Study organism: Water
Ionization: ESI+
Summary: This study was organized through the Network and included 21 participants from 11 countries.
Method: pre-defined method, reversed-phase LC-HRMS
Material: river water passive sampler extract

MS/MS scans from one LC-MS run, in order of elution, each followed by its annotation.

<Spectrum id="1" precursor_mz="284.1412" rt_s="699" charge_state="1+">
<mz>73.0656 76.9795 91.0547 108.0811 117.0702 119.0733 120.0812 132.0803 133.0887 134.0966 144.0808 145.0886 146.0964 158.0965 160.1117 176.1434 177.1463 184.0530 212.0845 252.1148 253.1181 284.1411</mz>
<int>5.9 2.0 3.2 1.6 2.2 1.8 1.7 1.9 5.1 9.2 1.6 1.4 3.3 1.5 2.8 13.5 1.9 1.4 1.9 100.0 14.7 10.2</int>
<ann>"C4H9O+" "" "" "" "" "" "" "" "" "C9H12N+" "" "" "C10H12N+" "" "C11H14N+" "C12H18N+" "" "C9H11ClNO+" "C11H15ClNO+" "C14H19ClNO+" "" "C15H23ClNO2+ precursor"</ann>
</Spectrum>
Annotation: Formula C15H22ClNO2, ion [M+H]+. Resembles Metolachlor (CCc1cccc(C)c1N(C(=O)CCl)C(C)COC) but not peak for peak; possibly an isomer. Belongs to Benzene and substituted derivatives.

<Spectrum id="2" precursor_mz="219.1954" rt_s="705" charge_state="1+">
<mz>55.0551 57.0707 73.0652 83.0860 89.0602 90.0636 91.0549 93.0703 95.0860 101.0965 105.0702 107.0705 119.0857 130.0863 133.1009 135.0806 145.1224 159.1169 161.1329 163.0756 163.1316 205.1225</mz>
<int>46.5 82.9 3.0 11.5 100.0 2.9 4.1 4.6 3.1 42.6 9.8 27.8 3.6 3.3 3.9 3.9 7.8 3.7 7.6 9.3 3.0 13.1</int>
<ann>"C4H7+" "C4H9+" "" "C6H11+" "" "" "" "C7H9+" "" "C6H13O+" "" "C4H11O3+" "" "" "" "" "C8H17O2+" "" "" "" "" ""</ann>
</Spectrum>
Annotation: Likely formula C12H26O3 ([M+H]+, ion C12H27O3+). Likely class: Organooxygen compounds. Confidence 0.96.
Possible structures for C12H26O3 [M+H]+ (probability): 1-[2-(2-butoxyethoxy)ethoxy]butane, CCCCOCCOCCOCCCC (0.48); something else (0.52)

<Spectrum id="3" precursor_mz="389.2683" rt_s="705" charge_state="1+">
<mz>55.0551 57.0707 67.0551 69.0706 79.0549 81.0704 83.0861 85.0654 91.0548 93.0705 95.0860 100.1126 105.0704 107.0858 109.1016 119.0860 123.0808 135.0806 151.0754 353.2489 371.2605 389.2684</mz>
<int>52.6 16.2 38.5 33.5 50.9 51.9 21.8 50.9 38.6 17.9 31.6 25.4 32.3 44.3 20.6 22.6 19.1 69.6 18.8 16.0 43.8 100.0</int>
<ann>"C4H7+" "C4H9+" "C5H7+" "C5H9+" "C6H7+" "C6H9+" "C6H11+" "C5H9O+" "C7H7+" "C7H9+" "C7H11+" "" "C8H9+" "C8H11+" "C8H13+" "C9H11+" "C8H11O+" "C9H11O+" "C9H11O2+" "C24H33O2+" "" "C24H37O4+ precursor"</ann>
</Spectrum>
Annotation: The ion is C24H37O4+. Confidence 0.99.

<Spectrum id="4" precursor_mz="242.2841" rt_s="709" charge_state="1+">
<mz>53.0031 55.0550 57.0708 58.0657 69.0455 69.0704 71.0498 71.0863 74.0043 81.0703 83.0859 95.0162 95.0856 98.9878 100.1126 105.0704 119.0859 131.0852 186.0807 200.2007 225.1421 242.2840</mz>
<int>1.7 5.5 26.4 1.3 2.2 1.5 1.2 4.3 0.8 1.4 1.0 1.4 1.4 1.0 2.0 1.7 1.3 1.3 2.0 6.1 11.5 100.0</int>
<ann>"" "C4H7+" "C4H9+" "" "" "C5H9+" "" "C5H11+" "" "" "" "" "" "" "" "" "" "" "" "" "" "C16H36N+ precursor"</ann>
</Spectrum>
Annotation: The ion is C16H36N+. Confidence 1.00.

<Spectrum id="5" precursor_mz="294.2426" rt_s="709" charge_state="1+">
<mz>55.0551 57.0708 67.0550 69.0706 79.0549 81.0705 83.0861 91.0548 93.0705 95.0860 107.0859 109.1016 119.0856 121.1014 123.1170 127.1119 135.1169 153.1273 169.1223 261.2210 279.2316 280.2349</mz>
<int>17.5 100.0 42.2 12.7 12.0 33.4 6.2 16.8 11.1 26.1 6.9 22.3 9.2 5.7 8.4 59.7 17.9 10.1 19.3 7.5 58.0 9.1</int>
<ann>"C4H7+" "C4H9+" "C5H7+" "C5H9+" "C6H7+" "C6H9+" "C6H11+" "C7H7+" "C7H9+" "C7H11+" "C8H11+" "C8H13+" "C9H11+" "C9H13+" "C9H15+" "C8H15O+" "C10H15+" "C10H17O+" "C10H17O2+" "" "" ""</ann>
</Spectrum>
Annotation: The ion is C18H32NO2+. Confidence 1.00.

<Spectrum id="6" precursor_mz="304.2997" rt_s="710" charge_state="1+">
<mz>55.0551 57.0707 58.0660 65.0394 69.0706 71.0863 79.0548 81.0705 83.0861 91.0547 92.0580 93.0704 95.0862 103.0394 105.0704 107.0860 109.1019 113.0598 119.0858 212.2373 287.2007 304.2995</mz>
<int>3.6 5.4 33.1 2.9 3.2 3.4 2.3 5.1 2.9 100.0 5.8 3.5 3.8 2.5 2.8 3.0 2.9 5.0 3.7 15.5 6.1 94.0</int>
<ann>"" "C4H9+" "C3H8N+" "" "" "" "" "C6H9+" "" "C7H7+" "" "" "" "" "" "" "" "" "" "C14H30N+" "" "C21H38N+ precursor"</ann>
</Spectrum>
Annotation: Benzododecinium, CCCCCCCCCCCC[N+](C)(C)Cc1ccccc1 or a close isomer (C21H38N, [M]+). Likely class: Benzene and substituted derivatives. Confidence 0.92.
Possible structures for C21H38N [M]+ (probability): Benzododecinium, CCCCCCCCCCCC[N+](C)(C)Cc1ccccc1 (0.92); something else (0.08)

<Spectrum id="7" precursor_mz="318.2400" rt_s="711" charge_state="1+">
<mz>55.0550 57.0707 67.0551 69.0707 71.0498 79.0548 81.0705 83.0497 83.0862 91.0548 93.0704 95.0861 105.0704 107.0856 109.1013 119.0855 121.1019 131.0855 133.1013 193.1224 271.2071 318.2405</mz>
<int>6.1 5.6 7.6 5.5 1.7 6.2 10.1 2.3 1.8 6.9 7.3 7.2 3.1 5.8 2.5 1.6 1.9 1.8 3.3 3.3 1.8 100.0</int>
<ann>"C4H7+" "C4H9+" "C5H7+" "C5H9+" "C4H7O+" "C6H7+" "C6H9+" "C5H7O+" "C6H11+" "C7H7+" "C7H9+" "C7H11+" "C8H9+" "C8H11+" "C8H13+" "C9H11+" "C9H13+" "C10H11+" "C10H13+" "C12H17O2+" "" "C18H33NNaO2+ precursor"</ann>
</Spectrum>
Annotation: The ion is C18H33NNaO2+. This ion alone may not settle the call. Confidence 0.98.

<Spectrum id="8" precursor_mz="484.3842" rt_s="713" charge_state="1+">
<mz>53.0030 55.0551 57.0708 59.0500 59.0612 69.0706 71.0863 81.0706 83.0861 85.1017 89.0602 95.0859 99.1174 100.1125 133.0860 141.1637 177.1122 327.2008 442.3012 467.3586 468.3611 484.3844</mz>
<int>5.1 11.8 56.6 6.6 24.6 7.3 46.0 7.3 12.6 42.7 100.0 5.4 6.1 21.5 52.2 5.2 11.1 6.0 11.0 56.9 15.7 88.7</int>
<ann>"C3HO+" "C4H7+" "C4H9+" "C3H7O+" "" "C5H9+" "C5H11+" "C6H9+" "C6H11+" "C6H13+" "C4H9O2+" "C7H11+" "C7H15+" "" "C6H13O3+" "C10H21+" "C8H17O4+" "" "" "C24H51O8+" "" "C24H54NO8+ precursor"</ann>
</Spectrum>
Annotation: The ion is C24H54NO8+. Likely class: Organooxygen compounds. Confidence 1.00.

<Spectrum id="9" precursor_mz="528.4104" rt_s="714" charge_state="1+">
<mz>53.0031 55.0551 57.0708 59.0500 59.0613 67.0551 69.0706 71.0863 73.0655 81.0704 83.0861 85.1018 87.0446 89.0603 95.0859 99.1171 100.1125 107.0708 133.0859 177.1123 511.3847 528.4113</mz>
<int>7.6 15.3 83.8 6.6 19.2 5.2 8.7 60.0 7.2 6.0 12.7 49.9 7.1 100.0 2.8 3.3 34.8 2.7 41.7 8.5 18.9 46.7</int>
<ann>"C3HO+" "C4H7+" "C4H9+" "C3H7O+" "" "C5H7+" "C5H9+" "C5H11+" "C4H9O+" "C6H9+" "C6H11+" "C6H13+" "C4H7O2+" "C4H9O2+" "" "" "" "" "C6H13O3+" "C8H17O4+" "C26H55O9+" "C26H58NO9+ precursor"</ann>
</Spectrum>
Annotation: The ion is C26H58NO9+. Likely class: Organooxygen compounds. Confidence 1.00.

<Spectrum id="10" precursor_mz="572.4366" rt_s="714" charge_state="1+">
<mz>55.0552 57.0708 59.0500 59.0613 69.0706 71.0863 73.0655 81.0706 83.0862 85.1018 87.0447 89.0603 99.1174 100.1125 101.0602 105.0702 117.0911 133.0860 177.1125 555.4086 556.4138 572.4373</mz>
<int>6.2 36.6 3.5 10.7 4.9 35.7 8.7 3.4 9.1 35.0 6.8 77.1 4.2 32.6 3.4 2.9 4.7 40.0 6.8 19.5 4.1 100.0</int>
<ann>"C4H7+" "C4H9+" "C3H7O+" "" "C5H9+" "C5H11+" "C4H9O+" "C6H9+" "C6H11+" "C6H13+" "C4H7O2+" "C4H9O2+" "C7H15+" "" "C5H9O2+" "" "C6H13O2+" "C6H13O3+" "C8H17O4+" "" "" "C28H62NO10+ precursor"</ann>
</Spectrum>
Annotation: The ion is C28H62NO10+. Likely class: Organooxygen compounds. Confidence 1.00.

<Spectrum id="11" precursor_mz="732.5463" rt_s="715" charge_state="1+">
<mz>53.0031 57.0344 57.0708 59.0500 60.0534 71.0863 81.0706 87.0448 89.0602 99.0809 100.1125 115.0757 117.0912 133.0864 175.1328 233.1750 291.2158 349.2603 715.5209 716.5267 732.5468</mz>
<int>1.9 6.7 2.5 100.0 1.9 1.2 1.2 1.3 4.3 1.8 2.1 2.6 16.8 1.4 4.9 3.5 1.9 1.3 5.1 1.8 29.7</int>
<ann>"" "C3H5O+" "" "C3H7O+" "" "" "" "" "C4H9O2+ (piece *COC(C)CO)" "" "" "" "C6H13O2+" "" "C9H19O3+" "" "" "" "C36H75O13+" "" "C36H78NO13+ precursor"</ann>
</Spectrum>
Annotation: Best structure, with high confidence: PPG (12), CC(O)COC(C)COC(C)COC(C)COC(C)COC(C)COC(C)COC(C)COC(C)COC(C)COC(C)COC(C)CO (C36H74O13, [M+NH4]+). Likely class: Organooxygen compounds. Confidence 0.93.
Possible structures for C36H74O13 [M+NH4]+ (probability): PPG (12), CC(O)COC(C)COC(C)COC(C)COC(C)COC(C)COC(C)COC(C)COC(C)COC(C)COC(C)COC(C)CO (0.93); something else (0.07)

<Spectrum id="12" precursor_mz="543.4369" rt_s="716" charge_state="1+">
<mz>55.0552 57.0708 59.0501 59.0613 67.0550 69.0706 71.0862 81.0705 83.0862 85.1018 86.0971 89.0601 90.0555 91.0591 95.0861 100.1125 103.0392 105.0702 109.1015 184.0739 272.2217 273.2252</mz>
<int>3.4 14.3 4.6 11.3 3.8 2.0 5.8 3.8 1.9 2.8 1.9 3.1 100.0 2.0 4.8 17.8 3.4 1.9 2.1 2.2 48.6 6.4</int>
<ann>"" "C4H9+" "C3H7O+" "C2H7N2+" "" "" "C5H11+" "" "" "" "" "" "C3H8NO2+" "" "C7H11+" "C6H14N+" "" "" "" "" "C15H30NO3+" ""</ann>
</Spectrum>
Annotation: The ion is C30H59N2O6+. Likely class: Carboxylic acids and derivatives. Confidence 0.99.
Possible structures for C15H29NO3 [2M+H]+ (probability): N-Dodecanoyl-N-methylglycine, CCCCCCCCCCCC(=O)N(C)CC(=O)O (0.30); 2-(dodecanoylamino)propanoic acid, CCCCCCCCCCCC(=O)NC(C)C(=O)O (0.07); something else (0.63)

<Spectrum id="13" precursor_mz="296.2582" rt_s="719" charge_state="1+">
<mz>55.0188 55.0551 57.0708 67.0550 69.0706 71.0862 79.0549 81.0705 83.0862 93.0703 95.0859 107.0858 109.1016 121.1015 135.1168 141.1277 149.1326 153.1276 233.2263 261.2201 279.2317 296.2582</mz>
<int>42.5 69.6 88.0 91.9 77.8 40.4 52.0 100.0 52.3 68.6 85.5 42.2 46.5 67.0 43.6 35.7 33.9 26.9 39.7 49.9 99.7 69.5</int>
<ann>"C3H3O+" "C4H7+" "C4H9+" "C5H7+" "C5H9+" "C5H11+" "C6H7+" "C6H9+" "C6H11+" "C7H9+" "C7H11+" "C8H11+" "C8H13+" "C9H13+" "C10H15+" "C9H17O+" "C11H17+" "C10H17O+" "C17H29+" "" "C18H31O2+" "C18H34NO2+ precursor"</ann>
</Spectrum>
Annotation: The ion is C18H34NO2+. Confidence 1.00.

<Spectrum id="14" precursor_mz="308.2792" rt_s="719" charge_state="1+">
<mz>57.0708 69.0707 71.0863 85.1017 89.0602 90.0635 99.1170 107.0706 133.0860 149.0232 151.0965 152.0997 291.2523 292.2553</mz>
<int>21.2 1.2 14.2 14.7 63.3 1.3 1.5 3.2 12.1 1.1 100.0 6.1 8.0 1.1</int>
<ann>"C4H9+" "" "C5H11+" "C6H13+" "" "" "" "" "" "" "C6H15O4+" "" "" ""</ann>
</Spectrum>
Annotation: Likely formula C16H34O4 ([M+NH4]+, ion C16H38NO4+). Likely class: Organooxygen compounds. Confidence 0.97.
Possible structures for C16H34O4 [M+NH4]+ (probability): 2-[2-(2-decoxyethoxy)ethoxy]ethanol, CCCCCCCCCCOCCOCCOCCO (0.49); 2-[2-[2-(8-methylnonoxy)ethoxy]ethoxy]ethanol, CC(C)CCCCCCCOCCOCCOCCO (0.14); 2-[2-[2-(3-methylnonoxy)ethoxy]ethoxy]ethanol, CCCCCCC(C)CCOCCOCCOCCO (0.06); 2-[2-[2-(7-methylnonoxy)ethoxy]ethoxy]ethanol, CCC(C)CCCCCCOCCOCCOCCO (0.04); something else (0.27)

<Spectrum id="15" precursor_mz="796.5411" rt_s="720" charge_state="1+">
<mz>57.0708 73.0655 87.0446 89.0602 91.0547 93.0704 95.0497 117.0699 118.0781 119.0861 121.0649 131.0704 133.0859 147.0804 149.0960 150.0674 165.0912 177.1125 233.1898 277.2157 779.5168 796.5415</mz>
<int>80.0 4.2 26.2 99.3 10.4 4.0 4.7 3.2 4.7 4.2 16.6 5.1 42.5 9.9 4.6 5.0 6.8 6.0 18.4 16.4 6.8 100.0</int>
<ann>"C4H9+" "C4H9O+" "C4H7O2+" "C4H9O2+" "C7H7+" "C7H9+" "C6H7O+" "" "" "C9H11+" "C8H9O+" "C6H11O3+" "C6H13O3+" "C10H11O+" "C10H13O+" "" "C10H13O2+" "C8H17O4+" "C16H25O+" "" "C40H75O14+" "C40H78NO14+ precursor"</ann>
</Spectrum>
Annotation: Likely formula C40H74O14 ([M+NH4]+, ion C40H78NO14+). Likely class: Benzene and substituted derivatives. Confidence 0.96.
Possible structures for C40H74O14 [M+NH4]+ (probability): Triton X-100.13, CC(C)(C)CC(C)(C)c1ccc(OCCOCCOCCOCCOCCOCCOCCOCCOCCOCCOCCOCCOCCO)cc1 (0.48); CCCCCCCCc1ccc(OCCOCCOCCOCCOCCOCCOCCOCCOCCOCCOCCOCCOCCO)cc1 (0.15); something else (0.37)

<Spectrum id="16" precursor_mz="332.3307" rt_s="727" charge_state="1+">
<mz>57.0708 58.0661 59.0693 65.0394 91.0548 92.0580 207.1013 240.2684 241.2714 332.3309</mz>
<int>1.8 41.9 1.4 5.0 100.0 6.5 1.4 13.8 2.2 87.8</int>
<ann>"" "C3H8N+" "" "C5H5+" "C7H7+" "" "" "C16H34N+" "" "C23H42N+ precursor"</ann>
</Spectrum>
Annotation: Benzyl-dimethyl-tetradecylammonium, CCCCCCCCCCCCCC[N+](C)(C)Cc1ccccc1 or a close isomer (C23H42N, [M]+). Confidence 0.96.
Possible structures for C23H42N [M]+ (probability): Benzyl-dimethyl-tetradecylammonium, CCCCCCCCCCCCCC[N+](C)(C)Cc1ccccc1 (0.96); something else (0.04)

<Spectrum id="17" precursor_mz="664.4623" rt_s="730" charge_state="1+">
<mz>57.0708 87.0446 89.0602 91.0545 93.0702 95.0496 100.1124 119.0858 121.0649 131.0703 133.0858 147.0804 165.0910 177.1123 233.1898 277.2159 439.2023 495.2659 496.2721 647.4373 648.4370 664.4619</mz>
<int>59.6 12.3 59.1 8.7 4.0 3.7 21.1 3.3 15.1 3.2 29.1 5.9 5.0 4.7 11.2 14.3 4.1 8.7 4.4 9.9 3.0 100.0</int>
<ann>"C4H9+" "C4H7O2+" "C4H9O2+" "C7H7+" "C7H9+" "C6H7O+" "" "C9H11+" "C8H9O+" "C6H11O3+" "C6H13O3+" "C10H11O+" "C10H13O2+" "C8H17O4+" "C16H25O+" "C18H29O2+" "" "" "" "C34H63O11+" "" "C34H66NO11+ precursor"</ann>
</Spectrum>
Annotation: The ion is C34H66NO11+. Likely class: Benzene and substituted derivatives. Confidence 0.96.

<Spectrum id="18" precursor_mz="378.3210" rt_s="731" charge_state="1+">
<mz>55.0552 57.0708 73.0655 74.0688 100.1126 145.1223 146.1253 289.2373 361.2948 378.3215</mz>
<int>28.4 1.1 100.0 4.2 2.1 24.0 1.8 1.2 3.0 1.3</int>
<ann>"C4H7+" "" "C4H9O+" "" "" "C8H17O2+" "" "" "" "C20H44NO5+ precursor"</ann>
</Spectrum>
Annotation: The ion is C20H44NO5+. Confidence 0.98.
Possible structures (probability): 1,6,11,16,21-pentaoxacyclopentacosane, C1CCOCCCCOCCCCOCCCCOCCCCOC1 as [M+NH4]+ (0.49); 4-[4-[4-[4-(4-aminobutoxy)butoxy]butoxy]butoxy]butan-1-ol, NCCCCOCCCCOCCCCOCCCCOCCCCO as [M+H]+ (0.06); something else (0.45)

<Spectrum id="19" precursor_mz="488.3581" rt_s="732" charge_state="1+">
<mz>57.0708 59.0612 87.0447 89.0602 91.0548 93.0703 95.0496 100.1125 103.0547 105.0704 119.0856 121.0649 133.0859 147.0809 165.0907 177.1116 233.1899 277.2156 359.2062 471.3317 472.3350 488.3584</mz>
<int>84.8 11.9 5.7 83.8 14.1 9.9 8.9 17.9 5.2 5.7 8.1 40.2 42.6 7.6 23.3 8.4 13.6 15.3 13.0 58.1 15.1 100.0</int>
<ann>"C4H9+" "" "C4H7O2+" "" "C7H7+" "C7H9+" "C6H7O+" "" "C8H7+" "C8H9+" "C9H11+" "C8H9O+" "" "C10H11O+" "C10H13O2+" "" "C16H25O+" "" "C18H31O7+" "C26H47O7+" "" "C26H50NO7+ precursor"</ann>
</Spectrum>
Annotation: The ion is C26H50NO7+. Likely class: Benzene and substituted derivatives. Confidence 1.00.

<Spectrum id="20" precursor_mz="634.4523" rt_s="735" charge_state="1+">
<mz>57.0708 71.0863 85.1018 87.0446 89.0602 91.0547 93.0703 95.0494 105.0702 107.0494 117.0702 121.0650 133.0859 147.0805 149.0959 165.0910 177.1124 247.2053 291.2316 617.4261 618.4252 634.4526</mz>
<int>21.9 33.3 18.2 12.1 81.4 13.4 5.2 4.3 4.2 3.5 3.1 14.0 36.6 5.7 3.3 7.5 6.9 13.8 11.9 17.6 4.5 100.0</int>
<ann>"C4H9+ (piece *CCCC)" "C5H11+ (piece *CCCCC)" "C6H13+ (piece *CCCCCC)" "C4H7O2+" "C4H9O2+ (piece *CCOCCO)" "C7H7+ benzyl/tropylium" "C7H9+" "C6H7O+" "" "" "" "C8H9O+" "C6H13O3+ (piece *CCOCCOCCO)" "C10H11O+" "C10H13O+" "C10H13O2+" "C8H17O4+ (piece *CCOCCOCCOCCO)" "C17H27O+ (piece *CCOc1ccc(CCCCCCCCC)cc1)" "C19H31O2+ (piece *CCOCCOc1ccc(CCCCCCCCC)cc1)" "C33H61O10+" "" "C33H64NO10+ precursor"</ann>
</Spectrum>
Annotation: Putatively Nonoxynol-9 (C33H60O10, [M+NH4]+): CCCCCCCCCc1ccc(OCCOCCOCCOCCOCCOCCOCCOCCOCCO)cc1. Belongs to Phenol ethers.
